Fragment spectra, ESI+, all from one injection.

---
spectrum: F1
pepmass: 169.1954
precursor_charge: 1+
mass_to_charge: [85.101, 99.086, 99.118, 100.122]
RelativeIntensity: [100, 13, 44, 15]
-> The ion is C12H25+. Retention 390 s.
Peaks: 99.118 = C7H15+ (C5H10 lost) | 85.101 = C6H13+ (C6H12 lost)

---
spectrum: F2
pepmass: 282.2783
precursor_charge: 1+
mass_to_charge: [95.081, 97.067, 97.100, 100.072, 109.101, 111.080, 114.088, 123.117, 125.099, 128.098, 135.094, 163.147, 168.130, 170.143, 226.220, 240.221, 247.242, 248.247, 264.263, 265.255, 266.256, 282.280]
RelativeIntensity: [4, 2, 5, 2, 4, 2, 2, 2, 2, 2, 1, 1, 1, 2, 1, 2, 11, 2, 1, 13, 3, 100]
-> The ion is C18H36NO+. Retention 436 s.
Peaks: 282.280 = C18H36NO+ precursor | 265.255 = C18H33O+ (NH3 lost) | 247.242 = C18H31+ (H2O + NH3 lost) | 123.117 = C9H15+ | 111.080 = C7H11O+ | 109.101 = C8H13+ | 97.100 = C7H13+

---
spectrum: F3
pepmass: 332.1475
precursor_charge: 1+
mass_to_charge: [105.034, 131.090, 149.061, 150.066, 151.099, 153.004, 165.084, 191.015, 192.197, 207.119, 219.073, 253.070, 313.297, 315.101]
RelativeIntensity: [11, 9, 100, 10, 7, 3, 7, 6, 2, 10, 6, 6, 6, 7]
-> [M+NH4]+ of C18H18O5: Diethylene glycol dibenzoate, O=C(OCCOCCOC(=O)c1ccccc1)c1ccccc1. Retention 505 s.
Peaks: 207.119 = C16H15+ | 149.061 = C9H9O2+ (piece *CCOC(=O)c1ccccc1) | 105.034 = C7H5O+ benzoyl
Ranked candidates for C18H18O5 [M+NH4]+: Diethylene glycol dibenzoate, O=C(OCCOCCOC(=O)c1ccccc1)c1ccccc1 93% | not listed 7%

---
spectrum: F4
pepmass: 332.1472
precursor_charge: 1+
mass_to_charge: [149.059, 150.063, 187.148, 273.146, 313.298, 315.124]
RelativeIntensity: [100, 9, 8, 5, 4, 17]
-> [M+NH4]+ of C18H18O5: Diethylene glycol dibenzoate, O=C(OCCOCCOC(=O)c1ccccc1)c1ccccc1. Class: Benzene and substituted derivatives. Retention 508 s.
Peaks: 315.124 = C18H19O5+ (NH3 lost) | 273.146 = C17H21O3+ (CHNO2 lost) | 187.148 = C14H19+ | 149.059 = C9H9O2+ (piece *CCOC(=O)c1ccccc1)
Ranked candidates for C18H18O5 [M+NH4]+: Diethylene glycol dibenzoate, O=C(OCCOCCOC(=O)c1ccccc1)c1ccccc1 94% | not listed 6%

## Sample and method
Acquired on: maXis
Run details: method: reverse phase C18, positive ESI, maXis II; run type: blank
Study: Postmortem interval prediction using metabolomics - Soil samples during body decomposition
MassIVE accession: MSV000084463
